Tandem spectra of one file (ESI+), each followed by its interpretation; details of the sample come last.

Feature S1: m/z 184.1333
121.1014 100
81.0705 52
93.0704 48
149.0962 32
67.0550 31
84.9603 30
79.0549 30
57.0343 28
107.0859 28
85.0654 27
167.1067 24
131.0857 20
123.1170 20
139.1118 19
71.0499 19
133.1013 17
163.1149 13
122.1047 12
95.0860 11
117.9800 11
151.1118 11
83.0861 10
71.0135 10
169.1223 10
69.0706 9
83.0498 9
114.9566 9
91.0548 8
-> The ion is C10H18NO2+. Estimated probability 1.00. Retention 168 s.
Peak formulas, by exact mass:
- m/z 57.0343 C3H5O+
- m/z 67.0550 C5H7+
- m/z 69.0706 C5H9+
- m/z 71.0135 C3H3O2+
- m/z 71.0499 C4H7O+
- m/z 79.0549 C6H7+
- m/z 81.0705 C6H9+
- m/z 83.0498 C5H7O+
- m/z 83.0861 C6H11+
- m/z 85.0654 C5H9O+ (loss of C5H9NO)
- m/z 91.0548 C7H7+ (loss of C3H11NO2)
- m/z 93.0704 C7H9+ (loss of C3H9NO2)
- m/z 95.0860 C7H11+ (loss of C3H7NO2)
- m/z 107.0859 C8H11+ (loss of C2H7NO2)
- m/z 121.1014 C9H13+ (loss of CH5NO2)
- m/z 123.1170 C9H15+ (loss of CH3NO2)
- m/z 131.0857 C10H11+ (loss of 2 H2O + NH3)
- m/z 139.1118 C9H15O+ (loss of CH3NO)
- m/z 149.0962 C10H13O+ (loss of H2O + NH3)
- m/z 167.1067 C10H15O2+ (loss of NH3)

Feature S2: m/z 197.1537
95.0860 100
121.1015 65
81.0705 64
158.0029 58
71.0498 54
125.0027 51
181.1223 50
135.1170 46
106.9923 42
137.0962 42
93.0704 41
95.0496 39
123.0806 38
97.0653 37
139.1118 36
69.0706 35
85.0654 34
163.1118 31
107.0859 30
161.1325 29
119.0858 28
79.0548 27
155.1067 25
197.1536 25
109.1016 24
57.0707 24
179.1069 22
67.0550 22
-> The ion is C12H21O2+. Estimated probability 0.98. Retention 175 s.
Peak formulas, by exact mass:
- m/z 57.0707 C4H9+
- m/z 67.0550 C5H7+
- m/z 69.0706 C5H9+
- m/z 71.0498 C4H7O+
- m/z 79.0548 C6H7+
- m/z 81.0705 C6H9+
- m/z 85.0654 C5H9O+
- m/z 93.0704 C7H9+
- m/z 95.0496 C6H7O+
- m/z 95.0860 C7H11+
- m/z 97.0653 C6H9O+
- m/z 107.0859 C8H11+ (loss of C4H10O2)
- m/z 109.1016 C8H13+ (loss of C4H8O2)
- m/z 119.0858 C9H11+ (loss of C3H10O2)
- m/z 121.1015 C9H13+ (loss of C3H8O2)
- m/z 123.0806 C8H11O+ (loss of C4H10O)
- m/z 135.1170 C10H15+ (loss of C2H6O2)
- m/z 137.0962 C9H13O+ (loss of C3H8O)
- m/z 139.1118 C9H15O+ (loss of C3H6O)
- m/z 155.1067 C9H15O2+ (loss of C3H6)
- m/z 161.1325 C12H17+ (loss of 2 H2O)
- m/z 163.1118 C11H15O+ (loss of CH6O)
- m/z 181.1223 C11H17O2+ (loss of CH4)
- m/z 197.1536 C12H21O2+ precursor

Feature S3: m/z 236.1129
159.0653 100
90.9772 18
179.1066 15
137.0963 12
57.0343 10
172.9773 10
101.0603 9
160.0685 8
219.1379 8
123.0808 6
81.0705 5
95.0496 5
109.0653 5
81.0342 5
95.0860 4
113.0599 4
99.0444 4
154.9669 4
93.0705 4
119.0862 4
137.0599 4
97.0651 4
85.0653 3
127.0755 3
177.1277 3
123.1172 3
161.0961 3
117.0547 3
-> The ion is C9H18NO6+. Estimated probability 0.99. Retention 175 s.
Peak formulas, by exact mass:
- m/z 57.0343 C3H5O+
- m/z 81.0342 C5H5O+
- m/z 81.0705 C6H9+
- m/z 93.0705 C7H9+
- m/z 95.0496 C6H7O+
- m/z 95.0860 C7H11+
- m/z 99.0444 C5H7O2+
- m/z 101.0603 C5H9O2+
- m/z 109.0653 C7H9O+
- m/z 113.0599 C6H9O2+
- m/z 123.0808 C8H11O+
- m/z 159.0653 C7H11O4+ (loss of C2H7NO2)
Chance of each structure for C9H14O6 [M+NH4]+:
- 0.25 triacetin, CC(=O)OCC(COC(C)=O)OC(C)=O
- 0.75 something else

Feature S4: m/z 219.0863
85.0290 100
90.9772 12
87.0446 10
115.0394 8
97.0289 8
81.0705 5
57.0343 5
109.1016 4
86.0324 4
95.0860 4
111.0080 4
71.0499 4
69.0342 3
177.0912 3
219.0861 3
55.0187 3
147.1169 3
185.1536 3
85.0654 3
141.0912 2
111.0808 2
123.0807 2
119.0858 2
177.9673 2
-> The ion is C9H15O6+. Estimated probability 0.99. Retention 176 s.
Peak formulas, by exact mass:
- m/z 57.0343 C3H5O+
- m/z 81.0705 C6H9+
- m/z 85.0290 C4H5O2+
- m/z 87.0446 C4H7O2+
- m/z 95.0860 C7H11+
- m/z 97.0289 C5H5O2+
- m/z 115.0394 C5H7O3+
- m/z 219.0861 C9H15O6+ precursor

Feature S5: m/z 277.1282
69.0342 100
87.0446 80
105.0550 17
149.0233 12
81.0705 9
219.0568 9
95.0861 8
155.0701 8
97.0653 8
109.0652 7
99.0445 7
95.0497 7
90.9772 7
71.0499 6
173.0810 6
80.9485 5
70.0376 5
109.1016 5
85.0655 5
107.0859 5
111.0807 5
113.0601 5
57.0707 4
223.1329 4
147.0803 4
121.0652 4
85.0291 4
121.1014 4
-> Ion C12H21O7+, likely [M+H]+ of C12H20O7; structure open. Estimated probability 0.95. Retention 177 s.
Peak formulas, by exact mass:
- m/z 57.0707 C4H9+
- m/z 69.0342 C4H5O+
- m/z 71.0499 C4H7O+
- m/z 81.0705 C6H9+
- m/z 85.0655 C5H9O+
- m/z 87.0446 C4H7O2+
- m/z 95.0497 C6H7O+
- m/z 95.0861 C7H11+
- m/z 97.0653 C6H9O+
- m/z 99.0445 C5H7O2+
- m/z 105.0550 C4H9O3+
- m/z 107.0859 C8H11+
- m/z 109.0652 C7H9O+
- m/z 109.1016 C8H13+
- m/z 111.0807 C7H11O+
- m/z 113.0601 C6H9O2+
- m/z 149.0233 C8H5O3+
- m/z 155.0701 C8H11O3+
- m/z 173.0810 C8H13O4+
Chance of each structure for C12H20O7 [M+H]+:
- 0.10 3R-[3R-(3R-Hydroxybutyryloxy)-butyryloxy)buteric acid, CC(O)CC(=O)OC(C)CC(=O)OC(C)CC(=O)O
- 0.90 something else

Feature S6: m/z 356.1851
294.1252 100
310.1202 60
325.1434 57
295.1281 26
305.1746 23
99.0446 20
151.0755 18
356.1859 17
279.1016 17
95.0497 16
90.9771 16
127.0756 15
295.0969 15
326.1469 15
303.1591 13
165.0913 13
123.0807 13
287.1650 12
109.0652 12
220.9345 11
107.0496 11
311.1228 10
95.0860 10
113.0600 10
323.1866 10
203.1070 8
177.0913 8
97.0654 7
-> The ion is C21H26NO4+. Estimated probability 1.00. Retention 182 s.
Peak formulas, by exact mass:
- m/z 95.0497 C6H7O+
- m/z 95.0860 C7H11+
- m/z 97.0654 C6H9O+
- m/z 99.0446 C5H7O2+
- m/z 107.0496 C7H7O+
- m/z 109.0652 C7H9O+
- m/z 113.0600 C6H9O2+
- m/z 123.0807 C8H11O+
- m/z 127.0756 C7H11O2+
- m/z 151.0755 C9H11O2+
- m/z 165.0913 C10H13O2+
- m/z 177.0913 C11H13O2+
- m/z 203.1070 C13H15O2+
- m/z 279.1016 C18H15O3+ (loss of C3H11NO)
- m/z 287.1650 C18H23O3+ (loss of C3H3NO)
- m/z 294.1252 C19H18O3+•
- m/z 310.1202 C19H18O4+•
- m/z 356.1859 C21H26NO4+ precursor

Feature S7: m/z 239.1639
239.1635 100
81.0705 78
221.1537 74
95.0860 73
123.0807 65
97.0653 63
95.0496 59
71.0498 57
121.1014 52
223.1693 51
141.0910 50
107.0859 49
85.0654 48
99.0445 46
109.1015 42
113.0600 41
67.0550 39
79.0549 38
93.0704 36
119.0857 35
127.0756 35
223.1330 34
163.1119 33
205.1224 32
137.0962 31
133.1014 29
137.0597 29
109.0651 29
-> The ion is C14H23O3+. Estimated probability 1.00. Retention 190 s.
Peak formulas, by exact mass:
- m/z 67.0550 C5H7+
- m/z 71.0498 C4H7O+
- m/z 79.0549 C6H7+
- m/z 81.0705 C6H9+
- m/z 85.0654 C5H9O+
- m/z 93.0704 C7H9+
- m/z 95.0496 C6H7O+
- m/z 95.0860 C7H11+
- m/z 97.0653 C6H9O+
- m/z 99.0445 C5H7O2+
- m/z 107.0859 C8H11+
- m/z 109.0651 C7H9O+
- m/z 109.1015 C8H13+
- m/z 113.0600 C6H9O2+
- m/z 119.0857 C9H11+
- m/z 121.1014 C9H13+
- m/z 123.0807 C8H11O+
- m/z 127.0756 C7H11O2+
- m/z 133.1014 C10H13+
- m/z 137.0597 C8H9O2+
- m/z 137.0962 C9H13O+
- m/z 141.0910 C8H13O2+ (loss of C6H10O)
- m/z 163.1119 C11H15O+ (loss of C3H8O2)
- m/z 205.1224 C13H17O2+ (loss of CH6O)
- m/z 221.1537 C14H21O2+ (loss of H2O)
- m/z 223.1330 C13H19O3+ (loss of CH4)
- m/z 239.1635 C14H23O3+ precursor

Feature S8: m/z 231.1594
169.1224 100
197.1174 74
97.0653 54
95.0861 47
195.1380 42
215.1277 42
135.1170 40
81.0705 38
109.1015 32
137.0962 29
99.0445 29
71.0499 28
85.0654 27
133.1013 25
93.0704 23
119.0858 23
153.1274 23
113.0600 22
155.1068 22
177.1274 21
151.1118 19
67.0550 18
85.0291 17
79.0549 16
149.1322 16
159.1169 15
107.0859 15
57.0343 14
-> Ion C12H23O4+, likely [M+H]+ of C12H22O4; structure open. Estimated probability 0.96. Retention 194 s.
Peak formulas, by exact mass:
- m/z 57.0343 C3H5O+
- m/z 67.0550 C5H7+
- m/z 71.0499 C4H7O+
- m/z 79.0549 C6H7+
- m/z 81.0705 C6H9+
- m/z 85.0291 C4H5O2+
- m/z 85.0654 C5H9O+
- m/z 93.0704 C7H9+
- m/z 95.0861 C7H11+
- m/z 97.0653 C6H9O+
- m/z 99.0445 C5H7O2+
- m/z 107.0859 C8H11+
- m/z 109.1015 C8H13+
- m/z 113.0600 C6H9O2+
- m/z 119.0858 C9H11+
- m/z 133.1013 C10H13+ (loss of C2H10O4)
- m/z 135.1170 C10H15+ (loss of C2H8O4)
- m/z 137.0962 C9H13O+ (loss of C3H10O3)
- m/z 149.1322 C11H17+ (loss of CH6O4)
- m/z 151.1118 C10H15O+ (loss of C2H8O3)
- m/z 153.1274 C10H17O+ (loss of C2H6O3)
- m/z 155.1068 C9H15O2+ (loss of C3H8O2)
- m/z 159.1169 C12H15+ (loss of H8O4)
- m/z 169.1224 C10H17O2+ (loss of C2H6O2)
- m/z 177.1274 C12H17O+ (loss of 3 H2O)
- m/z 195.1380 C12H19O2+ (loss of 2 H2O)
- m/z 197.1174 C11H17O3+ (loss of CH6O)
- m/z 215.1277 C11H19O4+ (loss of CH4)
Chance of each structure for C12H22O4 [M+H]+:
- 0.13 Dodecanedioic acid, O=C(O)CCCCCCCCCCC(=O)O
- 0.87 something else

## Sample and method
Acquired on: Q Exactive
Study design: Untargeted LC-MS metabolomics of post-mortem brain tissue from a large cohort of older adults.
Run type: blank
Project: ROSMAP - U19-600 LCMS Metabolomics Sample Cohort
Tags: brain
